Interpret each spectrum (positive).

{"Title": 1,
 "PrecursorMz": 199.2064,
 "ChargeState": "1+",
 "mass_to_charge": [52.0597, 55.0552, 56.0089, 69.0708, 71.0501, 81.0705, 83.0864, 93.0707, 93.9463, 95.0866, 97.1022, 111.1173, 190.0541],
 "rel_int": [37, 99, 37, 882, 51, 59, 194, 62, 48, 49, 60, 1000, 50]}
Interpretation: C13H27O+; most likely C13H26O as [M+H]+. No structure assigned. Estimated probability 0.94. Observed at 19.3 min.
Assigned peaks: 111.1173 C8H15+ (C5H12O lost) | 97.1022 C7H13+ (C6H14O lost) | 95.0866 C7H11+ (C6H16O lost) | 83.0864 C6H11+ (C7H16O lost) | 81.0705 C6H9+ (C7H18O lost) | 71.0501 C4H7O+ (C9H20 lost) | 69.0708 C5H9+ (C8H18O lost) | 55.0552 C4H7+ (C9H20O lost)

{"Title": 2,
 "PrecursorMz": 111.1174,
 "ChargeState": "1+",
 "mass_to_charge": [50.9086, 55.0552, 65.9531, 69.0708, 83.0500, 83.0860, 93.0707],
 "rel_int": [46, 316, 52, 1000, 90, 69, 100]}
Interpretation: Composition C8H15+; not identified further. Possibly formed in the source. Estimated probability 1.00. Observed at 19.5 min.
Assigned peaks: 83.0860 C6H11+ (C2H4 lost) | 69.0708 C5H9+ (C3H6 lost) | 55.0552 C4H7+ (C4H8 lost)

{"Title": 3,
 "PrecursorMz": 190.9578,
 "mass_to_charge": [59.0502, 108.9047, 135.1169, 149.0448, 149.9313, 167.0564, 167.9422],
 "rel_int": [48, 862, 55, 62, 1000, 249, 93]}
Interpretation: Unassigned. Observed at 19.7 min.

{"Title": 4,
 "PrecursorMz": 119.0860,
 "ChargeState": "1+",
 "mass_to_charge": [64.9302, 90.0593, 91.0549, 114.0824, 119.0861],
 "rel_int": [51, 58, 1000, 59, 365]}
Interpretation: Composition C9H11+; not identified further. Estimated probability 1.00. Observed at 19.3 min.
Assigned peaks: 119.0861 C9H11+ precursor | 91.0549 C7H7+ (C2H4 lost)

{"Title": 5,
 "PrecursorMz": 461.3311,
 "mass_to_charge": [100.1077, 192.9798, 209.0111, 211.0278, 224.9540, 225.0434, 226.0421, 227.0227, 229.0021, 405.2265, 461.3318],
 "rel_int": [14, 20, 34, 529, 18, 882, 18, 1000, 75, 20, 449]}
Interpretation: No confident match or formula. Observed at 19.5 min.

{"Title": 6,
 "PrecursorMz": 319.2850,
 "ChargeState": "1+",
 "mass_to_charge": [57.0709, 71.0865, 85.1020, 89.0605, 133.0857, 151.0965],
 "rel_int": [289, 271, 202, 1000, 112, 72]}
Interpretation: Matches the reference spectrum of Triethylene Glycol Monododecyl Ether. Formula C18H38O4, ion [M+H]+, structure CCCCCCCCCCCCOCCOCCOCCO. Chain isomers are possible. Observed at 19.2 min.
Assigned peaks: 151.0965 C6H15O4+ (C12H24 lost) | 85.1020 C6H13+ | 71.0865 C5H11+ | 57.0709 C4H9+

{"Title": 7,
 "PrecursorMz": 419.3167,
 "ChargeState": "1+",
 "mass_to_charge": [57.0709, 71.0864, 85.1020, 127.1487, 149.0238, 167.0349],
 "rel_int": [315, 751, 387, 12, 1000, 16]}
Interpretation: C26H43O4+ fits the precursor and fragments; [M+H]+ of C26H42O4. Structure not assigned. Observed at 19.7 min.
Assigned peaks: 149.0238 C8H5O3+ | 85.1020 C6H13+ | 71.0864 C5H11+ | 57.0709 C4H9+

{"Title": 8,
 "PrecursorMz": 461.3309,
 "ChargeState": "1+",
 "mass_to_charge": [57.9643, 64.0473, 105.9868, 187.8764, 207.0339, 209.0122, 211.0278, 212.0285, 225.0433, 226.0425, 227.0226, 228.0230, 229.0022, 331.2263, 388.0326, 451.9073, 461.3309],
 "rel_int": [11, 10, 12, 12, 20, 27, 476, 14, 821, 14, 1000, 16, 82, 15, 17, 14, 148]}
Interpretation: No annotation. Observed at 19.2 min.

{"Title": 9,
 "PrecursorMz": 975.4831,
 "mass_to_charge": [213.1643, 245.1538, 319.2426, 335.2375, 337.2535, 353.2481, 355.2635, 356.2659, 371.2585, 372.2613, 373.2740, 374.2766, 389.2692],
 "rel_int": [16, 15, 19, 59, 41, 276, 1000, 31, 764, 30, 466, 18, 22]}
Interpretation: Unassigned. Observed at 19.6 min.

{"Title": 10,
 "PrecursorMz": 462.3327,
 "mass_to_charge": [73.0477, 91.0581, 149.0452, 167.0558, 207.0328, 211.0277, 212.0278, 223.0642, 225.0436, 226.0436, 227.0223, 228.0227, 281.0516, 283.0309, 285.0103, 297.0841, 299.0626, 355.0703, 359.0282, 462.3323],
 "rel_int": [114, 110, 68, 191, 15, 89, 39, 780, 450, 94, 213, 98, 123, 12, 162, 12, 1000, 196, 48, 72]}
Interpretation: Not annotated. Observed at 19.7 min.

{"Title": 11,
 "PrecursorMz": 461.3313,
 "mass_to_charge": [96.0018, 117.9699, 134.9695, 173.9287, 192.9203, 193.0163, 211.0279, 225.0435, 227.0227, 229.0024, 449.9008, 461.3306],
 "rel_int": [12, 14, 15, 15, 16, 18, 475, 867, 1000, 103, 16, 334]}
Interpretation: No annotation. Observed at 19.7 min.

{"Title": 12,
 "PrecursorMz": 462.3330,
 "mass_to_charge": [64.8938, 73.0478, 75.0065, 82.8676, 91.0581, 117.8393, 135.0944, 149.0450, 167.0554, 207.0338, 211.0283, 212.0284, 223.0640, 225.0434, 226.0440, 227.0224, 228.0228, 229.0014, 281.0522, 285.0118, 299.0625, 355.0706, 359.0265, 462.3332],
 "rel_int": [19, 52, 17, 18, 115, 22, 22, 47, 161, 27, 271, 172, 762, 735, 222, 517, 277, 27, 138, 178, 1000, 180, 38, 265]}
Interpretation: Unassigned. Observed at 19.5 min.

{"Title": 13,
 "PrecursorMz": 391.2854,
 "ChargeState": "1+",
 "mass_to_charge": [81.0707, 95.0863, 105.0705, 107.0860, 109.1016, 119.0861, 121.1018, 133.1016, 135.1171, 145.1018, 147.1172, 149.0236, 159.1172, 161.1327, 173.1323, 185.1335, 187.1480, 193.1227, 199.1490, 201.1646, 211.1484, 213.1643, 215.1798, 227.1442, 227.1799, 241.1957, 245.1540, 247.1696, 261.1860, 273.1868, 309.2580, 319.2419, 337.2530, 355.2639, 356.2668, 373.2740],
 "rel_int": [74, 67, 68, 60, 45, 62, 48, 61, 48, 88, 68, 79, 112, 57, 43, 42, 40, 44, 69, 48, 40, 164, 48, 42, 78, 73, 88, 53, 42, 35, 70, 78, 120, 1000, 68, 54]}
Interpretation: C24H40O5, seen as [M+H-H2O]+. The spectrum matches cholic acid, CC(CCC(=O)O)C1CCC2C3C(O)CC4CC(O)CCC4(C)C3CC(O)C12C (MSI level 2). The spectrum does not separate it from 1,3,12-Trihydroxycholan-24-oic acid (CC(CCC(=O)O)C1CCC2C3CCC4CC(O)CC(O)C4(C)C3CC(O)C12C). Class: Lipids and lipid-like molecules > Steroids and steroid derivatives. Observed at 19.6 min.
Assigned peaks: 355.2639 C24H35O2+ (2 H2O lost) | 337.2530 C24H33O+ (3 H2O lost) | 319.2419 C24H31+ (H8O4 lost) | 309.2580 C23H33+ (CH6O4 lost) | 273.1868 C18H25O2+ (C6H14O2 lost) | 261.1860 C17H25O2+ (C7H14O2 lost) | 247.1696 C16H23O2+ (C8H16O2 lost) | 245.1540 C16H21O2+ (C8H18O2 lost) | 241.1957 C18H25+ (C6H14O4 lost) | 227.1799 C17H23+ (C7H16O4 lost) | 215.1798 C16H23+ (C8H16O4 lost) | 213.1643 C16H21+ (C8H18O4 lost) | 211.1484 C16H19+ (C8H20O4 lost) | 201.1646 C15H21+ (C9H18O4 lost) | 199.1490 C15H19+ (C9H20O4 lost) | 193.1227 C12H17O2+ (C12H22O2 lost) | 185.1335 C14H17+ | 173.1323 C13H17+ | 161.1327 C12H17+ | 159.1172 C12H15+ | 147.1172 C11H15+ | 145.1018 C11H13+ | 135.1171 C10H15+ | 133.1016 C10H13+ | 121.1018 C9H13+ | 119.0861 C9H11+ | 109.1016 C8H13+ | 107.0860 C8H11+ | 105.0705 C8H9+ | 95.0863 C7H11+

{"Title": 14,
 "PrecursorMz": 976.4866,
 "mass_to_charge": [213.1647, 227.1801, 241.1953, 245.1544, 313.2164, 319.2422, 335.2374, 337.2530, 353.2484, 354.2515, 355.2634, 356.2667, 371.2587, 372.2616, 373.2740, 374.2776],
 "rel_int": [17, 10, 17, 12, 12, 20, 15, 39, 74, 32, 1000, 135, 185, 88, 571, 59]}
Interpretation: Unknown. Observed at 19.6 min.

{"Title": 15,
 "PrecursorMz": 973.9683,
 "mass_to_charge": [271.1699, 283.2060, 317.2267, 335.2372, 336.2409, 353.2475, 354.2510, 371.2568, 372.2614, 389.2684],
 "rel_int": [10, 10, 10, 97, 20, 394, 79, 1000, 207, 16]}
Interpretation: Not annotated. Observed at 19.2 min.

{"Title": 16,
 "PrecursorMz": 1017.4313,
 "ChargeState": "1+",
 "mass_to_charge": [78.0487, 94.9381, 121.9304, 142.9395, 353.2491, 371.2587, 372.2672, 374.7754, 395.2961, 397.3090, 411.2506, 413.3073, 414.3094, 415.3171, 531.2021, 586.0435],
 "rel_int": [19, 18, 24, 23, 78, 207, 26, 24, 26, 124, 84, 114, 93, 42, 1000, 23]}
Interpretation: No confident match or formula. Observed at 19.2 min.

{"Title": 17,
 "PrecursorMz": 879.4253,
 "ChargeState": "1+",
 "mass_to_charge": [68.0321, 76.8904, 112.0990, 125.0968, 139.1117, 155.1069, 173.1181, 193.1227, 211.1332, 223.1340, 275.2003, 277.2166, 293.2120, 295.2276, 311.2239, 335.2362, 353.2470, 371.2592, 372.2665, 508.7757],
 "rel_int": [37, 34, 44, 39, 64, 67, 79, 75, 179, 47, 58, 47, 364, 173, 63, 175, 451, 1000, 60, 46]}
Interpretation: Not annotated. Observed at 19.2 min.

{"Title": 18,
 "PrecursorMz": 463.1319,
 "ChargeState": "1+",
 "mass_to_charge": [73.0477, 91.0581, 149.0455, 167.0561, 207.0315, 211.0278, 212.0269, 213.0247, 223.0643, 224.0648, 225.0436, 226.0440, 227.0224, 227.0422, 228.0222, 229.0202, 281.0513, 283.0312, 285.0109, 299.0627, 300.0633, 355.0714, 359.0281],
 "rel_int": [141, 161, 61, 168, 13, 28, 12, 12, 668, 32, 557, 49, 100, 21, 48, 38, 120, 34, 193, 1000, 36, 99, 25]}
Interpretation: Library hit: CC1CN(c2ccc(OC(F)(F)F)cc2)CC(C)N1S(=O)(=O)c1cccc2c1CC(C(=O)O)C2; C23H25F3N2O5S; [M+H-2H2O]+. Isomers are not excluded. Observed at 19.8 min.
Assigned peaks: 281.0513 C16H11NO2S+• | 207.0315 C5H10F3O3S+ | 91.0581 C4H11S+

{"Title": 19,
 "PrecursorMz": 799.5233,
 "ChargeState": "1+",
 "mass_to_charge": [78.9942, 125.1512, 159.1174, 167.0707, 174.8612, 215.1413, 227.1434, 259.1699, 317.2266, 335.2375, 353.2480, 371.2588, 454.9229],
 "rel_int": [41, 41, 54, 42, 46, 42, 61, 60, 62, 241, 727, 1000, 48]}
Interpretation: Unknown. Observed at 19.2 min.

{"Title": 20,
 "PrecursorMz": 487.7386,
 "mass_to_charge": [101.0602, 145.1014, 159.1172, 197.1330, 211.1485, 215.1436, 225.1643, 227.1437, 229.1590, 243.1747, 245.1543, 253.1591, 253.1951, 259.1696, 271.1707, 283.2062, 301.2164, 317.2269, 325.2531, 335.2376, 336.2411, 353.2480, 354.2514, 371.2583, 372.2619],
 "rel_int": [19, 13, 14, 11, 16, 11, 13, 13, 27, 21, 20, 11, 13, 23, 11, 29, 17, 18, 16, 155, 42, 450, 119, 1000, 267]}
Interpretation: Unassigned. Observed at 19.1 min.

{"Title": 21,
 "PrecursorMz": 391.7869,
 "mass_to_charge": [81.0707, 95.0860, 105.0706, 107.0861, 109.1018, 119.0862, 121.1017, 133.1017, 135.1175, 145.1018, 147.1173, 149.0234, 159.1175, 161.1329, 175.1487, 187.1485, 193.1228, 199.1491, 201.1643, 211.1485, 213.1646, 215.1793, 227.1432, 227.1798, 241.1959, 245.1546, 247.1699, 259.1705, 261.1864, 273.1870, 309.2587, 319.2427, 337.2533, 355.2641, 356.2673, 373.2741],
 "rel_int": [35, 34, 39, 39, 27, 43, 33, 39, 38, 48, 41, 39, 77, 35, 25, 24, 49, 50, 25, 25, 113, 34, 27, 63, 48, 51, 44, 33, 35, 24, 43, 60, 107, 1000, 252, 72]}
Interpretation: No confident match or formula. Observed at 19.7 min.

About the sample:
Source: Mus musculus
MS platform: Q-Exactive
Study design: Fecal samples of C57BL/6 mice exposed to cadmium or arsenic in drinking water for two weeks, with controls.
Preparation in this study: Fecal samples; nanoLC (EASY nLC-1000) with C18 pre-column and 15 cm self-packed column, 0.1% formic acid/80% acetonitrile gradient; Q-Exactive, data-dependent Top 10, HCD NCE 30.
Sample: material: feces; time: 2 weeks exposure; medium: drinking water; strain: C57BL/6; method: nanoLC Q-Exactive positive DDA
Title: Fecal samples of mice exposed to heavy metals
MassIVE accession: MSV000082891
